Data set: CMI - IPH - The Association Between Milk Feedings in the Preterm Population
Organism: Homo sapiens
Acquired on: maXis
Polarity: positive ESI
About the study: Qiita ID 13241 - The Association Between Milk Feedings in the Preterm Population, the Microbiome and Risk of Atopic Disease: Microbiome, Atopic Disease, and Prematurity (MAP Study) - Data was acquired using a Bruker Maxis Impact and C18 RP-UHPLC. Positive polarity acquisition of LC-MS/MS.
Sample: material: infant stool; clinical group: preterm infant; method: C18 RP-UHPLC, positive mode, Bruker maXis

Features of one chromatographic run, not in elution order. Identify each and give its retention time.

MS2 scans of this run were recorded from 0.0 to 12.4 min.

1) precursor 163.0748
(77.0389, 0.23) <C6H5+ (loss of C4H6O2)> / (95.0494, 0.11) <C6H7O+ (loss of C4H4O)> / (105.0335, 1.00) <C7H5O+ (loss of C3H6O)> / (106.0366, 0.05)
Annotation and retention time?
The ion is C10H11O2+. Retention 4.50 min.
Structure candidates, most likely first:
Benzoylacetone, CC(=O)CC(=O)c1ccccc1 as [M+H]+ 0.30
2-hydroxypropyl benzoate, CC(O)COC(=O)c1ccccc1 as [M+H-H2O]+ 0.05
Allyl benzoate, C=CCOC(=O)c1ccccc1 as [M+H]+ 0.04
not listed 0.61

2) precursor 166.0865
(70.0655, 0.04) / (77.0383, 0.07) / (79.0554, 0.08) <C6H7+ from *c1ccccc1> / (84.9607, 0.06) / (91.0542, 0.07) <C7H7+ benzyl/tropylium> / (93.0706, 0.10) <C7H9+ from *Cc1ccccc1> / (95.0485, 0.05) / (103.0548, 0.89) <C8H7+ (loss of CH5NO2)> / (104.0575, 0.12) / (118.0666, 0.08) /
(120.0811, 1.00) <C8H10N+ phenylalanine immonium> / (121.0834, 0.15)
Annotation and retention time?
Level 2: Phenylalanine | C9H11NO2 | [M+H]+ | NC(Cc1ccccc1)C(=O)O. Retention 0.47 min.

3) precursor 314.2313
(69.0711, 0.03) / (85.0290, 1.00) <C4H5O2+> / (86.0322, 0.05) / (93.0690, 0.04) / (95.0887, 0.03) / (105.0336, 0.52) <C7H5O+> / (106.0386, 0.05) / (135.1158, 0.08) / (144.1012, 0.18) <C7H14NO2+> / (149.0592, 0.85) <C9H9O2+> /
(150.0627, 0.16) / (159.1190, 0.04) / (160.9894, 0.11) / (175.0270, 0.05) / (178.9992, 0.05) / (197.0108, 0.07) / (209.0636, 0.04) / (215.0209, 0.07) / (255.1585, 0.14) <C14H23O4+ (loss of C3H9N)> / (314.2298, 0.22) <C17H32NO4+ precursor>
Which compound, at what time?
Level 3: CAR 10:1 | C17H31NO4 | [M+H]+. The chain is known only by its carbons and double bonds. Retention 4.52 min.

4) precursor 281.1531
(98.9765, 0.17) / (105.0693, 0.07) <C8H9+> / (107.0493, 1.00) <C7H7O+> / (108.0522, 0.08) / (116.9851, 0.06) / (121.0650, 0.07) <C8H9O+> / (131.0854, 0.03) / (133.0646, 0.54) <C9H9O+> / (134.0687, 0.05) / (134.9968, 0.04) /
(145.0652, 0.08) <C10H9O+> / (147.0801, 0.26) <C10H11O+> / (158.9946, 0.06) / (159.0792, 0.04) / (161.0958, 0.07) <C11H13O+> / (187.1105, 0.11) / (189.0235, 0.06) / (207.0310, 0.07) / (225.0455, 0.05)
Which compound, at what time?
The ion is C19H21O2+. Retention 3.57 min.
Structure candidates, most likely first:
4-[7-(4-hydroxyphenyl)hepta-1,6-dienyl]phenol, Oc1ccc(C=CCCCC=Cc2ccc(O)cc2)cc1 as [M+H]+ 0.07
1,7-bis(4-hydroxyphenyl)-(6E)-6-hepten-3-ol, Oc1ccc(C=CCCC(O)CCc2ccc(O)cc2)cc1 as [M+H-H2O]+ 0.05
not listed 0.88

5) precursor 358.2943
(85.0288, 1.00) <C4H5O2+> / (86.0320, 0.05) / (105.0335, 0.05) <C7H5O+> / (144.1016, 0.12) <C7H14NO2+> / (147.0437, 0.04) / (149.0580, 0.05) / (157.0159, 0.03) / (163.0738, 0.04) / (191.0710, 0.03) / (197.1884, 0.05) /
(299.2202, 0.10) <C17H31O4+ (loss of C3H9N)> / (358.2932, 0.37) <C20H40NO4+ precursor>
Which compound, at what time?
CAR 13:0, C20H39NO4, [M+H]+; acylcarnitine by its class-specific fragments. Retention 5.66 min.

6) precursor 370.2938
(85.0289, 1.00) <C4H5O2+> / (86.0326, 0.04) / (97.0640, 0.04) / (107.0859, 0.03) / (121.1006, 0.07) <C9H13+> / (135.1167, 0.06) <C10H15+> / (144.1012, 0.18) <C7H14NO2+> / (191.1793, 0.11) <C14H23+> / (311.2204, 0.10) <C18H31O4+ (loss of C3H9N)> / (370.2934, 0.51) <C21H40NO4+ precursor>
Which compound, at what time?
CAR 14:1, C21H39NO4, [M+H]+; acylcarnitine by its class-specific fragments. Retention 5.74 min.

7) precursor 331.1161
(105.0346, 0.28) <C7H5O+> / (149.0599, 1.00) <C9H9O2+> / (150.0647, 0.16) / (167.0724, 0.05) / (177.0085, 0.05)
Identity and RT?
Likely formula C18H18O6 ([M+H]+, ion C18H19O6+). Class: Benzene and substituted derivatives. Retention 1.81 min.
Structure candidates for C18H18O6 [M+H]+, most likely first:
O=C(OCCOOCCOC(=O)c1ccccc1)c1ccccc1 (in silico) 0.11
O=C(OCCOCCOC(=O)c1ccccc1O)c1ccccc1 (in silico) 0.04
not listed 0.85

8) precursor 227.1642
(79.0539, 0.16) <C6H7+> / (81.0700, 0.29) <C6H9+> / (91.0544, 0.19) <C7H7+> / (93.0705, 0.24) <C7H9+> / (95.0867, 0.30) <C7H11+> / (97.0650, 0.40) <C6H9O+> / (99.0441, 0.13) <C5H7O2+> / (105.0699, 0.29) <C8H9+> / (107.0861, 0.53) <C8H11+> / (109.0651, 0.30) <C7H9O+> /
(109.1012, 1.00) <C8H13+> / (119.0857, 0.27) <C9H11+> / (121.1012, 0.16) <C9H13+> / (123.0803, 0.76) <C8H11O+> / (123.1154, 0.14) / (125.0959, 0.34) <C8H13O+> / (131.0867, 0.21) <C10H11+ (loss of C3H12O3)> / (133.1003, 0.46) / (135.0808, 0.18) / (149.1331, 0.17) <C11H17+ (loss of C2H6O3)> /
(151.1121, 0.74) <C10H15O+ (loss of C3H8O2)> / (173.1328, 0.25) <C13H17+ (loss of 3 H2O)>
What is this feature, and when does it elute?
Likely formula C13H22O3 ([M+H]+, ion C13H23O3+). Retention 3.35 min.
Structure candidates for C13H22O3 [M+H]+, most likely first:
6,6-dimethyl-2,5,10-undecanetrione, CC(=O)CCCC(C)(C)C(=O)CCC(C)=O 0.19
not listed 0.81

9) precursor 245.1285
(70.0659, 0.31) <C4H8N+> / (79.0562, 0.11) / (81.0702, 0.10) <C6H9+> / (91.0571, 0.13) / (93.0705, 0.19) <C7H9+> / (95.0863, 0.13) <C7H11+> / (97.0652, 0.34) <C6H9O+> / (98.0607, 0.38) <C5H8NO+> / (103.0545, 0.28) <C8H7+> / (105.0695, 0.12) <C8H9+> /
(109.0664, 0.13) / (120.0816, 0.87) <C8H10N+> / (121.0635, 0.11) / (123.0806, 0.16) <C8H11O+> / (125.0624, 0.13) / (131.0010, 0.10) / (139.0053, 0.11) / (149.0105, 0.12) / (153.0656, 0.25) <C7H9N2O2+ (loss of C7H8)> / (154.0740, 1.00) <C7H10N2O2+•> /
(157.0159, 0.12) / (172.1104, 0.11)
Which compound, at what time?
The ion is C14H17N2O2+. Class: Carboxylic acids and derivatives. Retention 3.19 min.

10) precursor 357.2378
(84.0815, 1.00) <C5H10N+> / (85.0844, 0.16) / (91.0532, 0.06) / (102.0902, 0.09) / (105.0327, 0.11) <C7H5O+> / (105.0702, 0.07) <C8H9+> / (119.0849, 0.06) <C9H11+> / (123.0797, 0.08) <C8H11O+> / (129.1021, 0.09) <C6H13N2O+> / (130.0862, 0.99) <C6H12NO2+> /
(133.1007, 0.10) <C10H13+> / (147.1140, 0.19) <C6H15N2O2+> / (148.1187, 0.08) / (163.0746, 0.07) <C10H11O2+> / (171.0301, 0.06) <C7H7O5+> / (175.1094, 0.06) / (193.1228, 0.08) <C12H17O2+> / (229.0746, 0.08) / (275.2118, 0.13) <C17H27N2O+ (loss of CH6O4)> / (276.1911, 0.07) /
(293.2215, 0.10) <C17H29N2O2+ (loss of CH2O2 + H2O)> / (321.2188, 0.07) <C18H29N2O3+ (loss of 2 H2O)>
Which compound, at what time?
Likely formula C18H32N2O5 ([M+H]+, ion C18H33N2O5+). Class: Carboxylic acids and derivatives. Retention 4.14 min.

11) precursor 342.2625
(85.0286, 1.00) <C4H5O2+> / (86.0325, 0.04) / (105.0332, 0.11) <C7H5O+> / (107.0860, 0.04) / (121.1006, 0.07) <C9H13+> / (144.1013, 0.15) <C7H14NO2+> / (163.0754, 0.06) <C10H11O2+> / (163.1467, 0.10) / (181.1581, 0.04) / (240.2318, 0.17) <C15H30NO+> /
(241.2354, 0.04) / (283.1889, 0.11) <C16H27O4+ (loss of C3H9N)> / (342.2627, 0.34) <C19H36NO4+ precursor>
Which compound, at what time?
Level 3: CAR 12:1 | C19H35NO4 | [M+H]+. Retention 5.13 min.

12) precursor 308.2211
(122.0603, 0.10) <C7H8NO+> / (123.0662, 0.05) / (136.0755, 0.09) <C8H10NO+> / (137.0903, 0.03) / (150.0874, 0.04) / (179.1307, 0.19) <C11H17NO+•> / (192.1397, 0.11) <C12H18NO+> / (206.1537, 0.03) / (248.1976, 0.03) / (262.2177, 0.20) <C17H28NO+ (loss of CH2O2)> /
(263.2197, 0.05) / (290.2111, 1.00) <C18H28NO2+ (loss of H2O)> / (291.2135, 0.13) / (308.2205, 0.93) <C18H30NO3+ precursor>
What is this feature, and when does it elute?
Likely formula C18H29NO3 ([M+H]+, ion C18H30NO3+). Class: Pyridines and derivatives. Retention 4.15 min.

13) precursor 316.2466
(85.0287, 1.00) <C4H5O2+> / (86.0318, 0.05) / (105.0331, 0.10) <C7H5O+> / (144.1009, 0.13) / (149.0591, 0.11) <C9H9O2+> / (155.1417, 0.05) / (257.1729, 0.10) / (316.2458, 0.21) <C17H34NO4+ precursor>
What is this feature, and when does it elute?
CAR 10:0, C17H33NO4, [M+H]+; acylcarnitine by its class-specific fragments. Retention 4.82 min.

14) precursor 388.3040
(85.0287, 1.00) <C4H5O2+> / (95.0851, 0.05) <C7H11+> / (97.0649, 0.08) <C6H9O+> / (99.0812, 0.05) <C6H11O+> / (107.0864, 0.06) <C8H11+> / (109.0997, 0.08) / (131.0003, 0.05) / (135.1165, 0.08) <C10H15+> / (144.1022, 0.09) <C7H14NO2+> / (175.0308, 0.05) /
(191.1759, 0.09) / (197.0115, 0.12) / (209.1900, 0.08) <C14H25O+> / (311.2190, 0.15) / (388.3031, 0.64) <C21H42NO5+ precursor>
Identity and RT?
Level 3: CAR 14:0;O | C21H41NO5 | [M+H]+. The places of the oxygens and of any double bond are not determined. Retention 4.95 min.

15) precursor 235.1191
(70.0658, 0.08) <C4H8N+> / (82.0535, 0.10) / (83.0607, 0.06) <C4H7N2+> / (93.0454, 0.08) <C5H5N2+> / (110.0716, 1.00) <C5H8N3+> / (111.0746, 0.05) / (121.0399, 0.04) <C6H5N2O+> / (129.0535, 0.03) / (137.0710, 0.04) <C7H9N2O+ (loss of C4H6N2O)> / (149.0708, 0.05) <C8H9N2O+ (loss of C3H6N2O)> /
(154.0739, 0.09) / (162.1025, 0.13) <C9H12N3+ (loss of C2H3NO2)> / (166.0617, 0.06) <C7H8N3O2+ (loss of C4H7N)> / (207.1234, 0.05) <C10H15N4O+ (loss of CO)> / (217.1083, 0.10) <C11H13N4O+ (loss of H2O)> / (235.1189, 0.58) <C11H15N4O2+ precursor>
Annotation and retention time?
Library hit: Cyclo(his-pro); C11H14N4O2; [M+H]+; O=C1NC(Cc2cnc[nH]2)C(=O)N2CCCC12. Compound class: Carboxylic acids and derivatives. Retention 0.31 min.

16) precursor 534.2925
(70.0658, 0.09) <C4H8N+> / (116.0704, 0.16) <C5H10NO2+> / (181.0964, 0.07) / (209.0928, 0.05) <C10H13N2O3+> / (213.1233, 1.00) <C10H17N2O3+> / (214.1273, 0.20) / (215.0204, 0.03) / (267.1573, 0.08) / (281.1382, 0.03) / (291.1225, 0.08) <C16H19O5+> /
(326.2062, 0.05) / (337.1041, 0.08) <C15H17N2O7+>
Identity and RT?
Likely formula C26H39N5O7 ([M+H]+, ion C26H40N5O7+). Retention 3.12 min.

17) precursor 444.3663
(79.0559, 0.04) / (81.0694, 0.04) <C6H9+> / (85.0288, 0.54) <C4H5O2+> / (121.0329, 0.04) / (123.0433, 0.11) <C7H7O2+> / (135.1147, 0.05) / (139.0041, 0.06) / (144.1016, 0.13) <C7H14NO2+> / (157.0163, 0.07) / (175.0264, 0.04) /
(179.0718, 0.06) <C10H11O3+> / (215.0575, 0.04) / (233.0795, 0.07) / (247.2419, 0.05) / (259.0812, 0.04) / (265.1399, 0.08) / (265.2513, 0.05) <C18H33O+> / (297.2036, 0.04) / (353.1970, 0.05) / (367.2854, 0.09) <C22H39O4+ (loss of C3H11NO)> /
(368.2865, 0.05) / (444.3685, 1.00) <C25H50NO5+ precursor>
Identity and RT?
CAR 18:0;O, C25H49NO5, [M+H]+; acylcarnitine by its class-specific fragments. Retention 5.83 min.

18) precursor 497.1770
(123.0431, 0.02) / (149.0613, 0.01) / (181.0840, 0.02) <C8H14NaO3+> / (233.0774, 0.42) <C11H14NaO4+> / (234.0807, 0.07) / (261.1069, 0.02) / (277.0682, 0.03) <C12H14NaO6+> / (381.0935, 0.30) <C19H18NaO7+> / (382.0951, 0.07) / (383.0983, 0.02) /
(497.1754, 1.00) <C25H30NaO9+ precursor>
Which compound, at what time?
Likely formula C25H30O9 ([M+Na]+, ion C25H30NaO9+). Class: Benzene and substituted derivatives. Retention 5.63 min.

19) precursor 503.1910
(99.0439, 0.05) <C5H7O2+> / (105.0334, 0.19) <C7H5O+> / (149.0593, 1.00) <C9H9O2+> / (150.0632, 0.13)
Identity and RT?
The ion is C26H31O10+. Class: Benzene and substituted derivatives. Retention 6.12 min.

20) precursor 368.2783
(81.0705, 0.03) / (85.0290, 1.00) <C4H5O2+> / (86.0316, 0.07) / (93.0693, 0.04) / (95.0863, 0.06) <C7H11+> / (97.0644, 0.04) <C6H9O+> / (109.1013, 0.06) <C8H13+> / (123.0793, 0.04) / (123.1171, 0.06) <C9H15+> / (133.0999, 0.06) /
(144.1014, 0.21) <C7H14NO2+> / (147.1154, 0.05) / (157.0475, 0.03) / (163.1473, 0.06) <C12H19+> / (189.1640, 0.13) <C14H21+> / (207.1727, 0.04) / (309.2032, 0.04) / (368.2776, 0.49) <C21H38NO4+ precursor>
What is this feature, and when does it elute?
The ion is C21H38NO4+. Class: Fatty Acyls. Retention 5.41 min.
